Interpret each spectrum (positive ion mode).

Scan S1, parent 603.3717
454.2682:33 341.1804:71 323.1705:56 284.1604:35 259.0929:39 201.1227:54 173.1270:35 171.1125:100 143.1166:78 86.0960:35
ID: Assigned ions: 341.1804 C15H25N4O5+, 259.0929 C11H11N6O2+, 201.1227 C9H17N2O3+, 173.1270 C8H17N2O2+, 171.1125 C8H15N2O2+, 143.1166 C7H15N2O+. Likely formula C27H50N6O9 ([M+H]+, ion C27H51N6O9+). (p = 0.95). Retention 3.4 min.

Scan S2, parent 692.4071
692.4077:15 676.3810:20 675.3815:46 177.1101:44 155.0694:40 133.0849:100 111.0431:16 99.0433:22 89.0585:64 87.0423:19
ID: Fragments: 133.0849 C6H13O3+, 89.0585 C4H9O2+. Likely formula C30H58O16 ([M+NH4]+, ion C30H62NO16+). (p = 0.91). Retention 3.4 min.
Possible structures for C30H58O16 [M+NH4]+ (probability): OCCOCCOCCOCCOCCOCCOC1COC2C(OCCOCCOCCOCCOCCOCCO)COC12 (in silico) 8% | O=C(O)CCCCC(=O)OCCOCCOCCOCCOCCOCCOCCOCCOCCOCCOCCOCCO 4% | O=C(CCCCC(=O)OCCOCCOCCOCCOCCOCCO)OCCOCCOCCOCCOCCOCCO (in silico) 3% | other 85%

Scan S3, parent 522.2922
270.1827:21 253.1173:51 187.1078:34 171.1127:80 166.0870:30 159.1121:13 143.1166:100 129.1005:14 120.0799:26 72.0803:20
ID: Main product ions: 171.1127 C8H15N2O2+, 143.1166 C7H15N2O+. Likely formula C25H39N5O7 ([M+H]+, ion C25H40N5O7+). (p = 0.98). Retention 3.5 min.

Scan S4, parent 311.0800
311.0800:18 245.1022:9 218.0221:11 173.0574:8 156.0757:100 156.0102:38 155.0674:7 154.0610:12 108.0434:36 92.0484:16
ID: [M+H]+, C12H14N4O4S, c1c(NS(=O)(=O)c2ccc(N)cc2)nc(OC)nc1OC, Sulfadimethoxine [level 2] The spectrum does not separate it from Sulfadoxine (COc1ncnc(NS(=O)(=O)c2ccc(N)cc2)c1OC). Retention 3.8 min.

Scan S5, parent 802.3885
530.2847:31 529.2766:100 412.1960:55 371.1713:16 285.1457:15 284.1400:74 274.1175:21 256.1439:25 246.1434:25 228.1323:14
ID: Main product ions: 274.1175 C14H16N3O3+, 246.1434 C10H20N3O4+, 228.1323 C10H18N3O3+. Likely formula C40H51N9O9 ([M+H]+, ion C40H52N9O9+). (p = 0.91). Retention 4.0 min.
Possible structures for C40H51N9O9 [M+H]+ (probability): CC(C)C(NC(=O)C(CCC(N)=O)NC(=O)C(Cc1c[nH]c2ccccc12)NC(=O)C1CCCN1C(=O)C(Cc1c[nH]c2ccccc12)NC(=O)C(N)CO)C(=O)O (in silico) 18% | other 82%

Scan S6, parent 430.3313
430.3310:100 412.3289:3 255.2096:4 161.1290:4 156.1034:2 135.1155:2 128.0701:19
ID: Fragments: 255.2096 C19H27+, 135.1155 C10H15+, 128.0701 C6H10NO2+. Composition C27H44NO3+; not identified further. (p = 0.99). Retention 4.2 min.

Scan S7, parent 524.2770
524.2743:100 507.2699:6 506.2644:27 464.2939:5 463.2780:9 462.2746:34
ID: Peaks explained: 506.2644 C27H33FN7O2+, 462.2746 C26H33FN7+. Best formula C27H34FN7O3 as [M+H]+; not identified further. Retention 4.6 min.

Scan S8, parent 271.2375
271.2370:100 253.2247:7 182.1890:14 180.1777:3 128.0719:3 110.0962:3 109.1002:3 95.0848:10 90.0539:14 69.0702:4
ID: Fragment formulas: 182.1890 C12H24N+, 90.0539 C3H8NO2+. Best ion formula, uncertain: C15H31N2O2+. (p = 0.73). Retention 4.9 min.

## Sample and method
Organism or sample type: Homo sapiens
Mass spectrometer: maXis
Preparation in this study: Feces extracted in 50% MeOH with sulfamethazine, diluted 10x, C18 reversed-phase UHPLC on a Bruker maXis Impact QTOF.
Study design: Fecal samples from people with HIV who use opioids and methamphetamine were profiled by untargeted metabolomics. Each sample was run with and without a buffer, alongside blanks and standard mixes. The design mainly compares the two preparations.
Material: feces
Extract: 50% methanol
Treatment: no buffer
Method: C18 RP-UHPLC, Bruker maXis Impact
Clinical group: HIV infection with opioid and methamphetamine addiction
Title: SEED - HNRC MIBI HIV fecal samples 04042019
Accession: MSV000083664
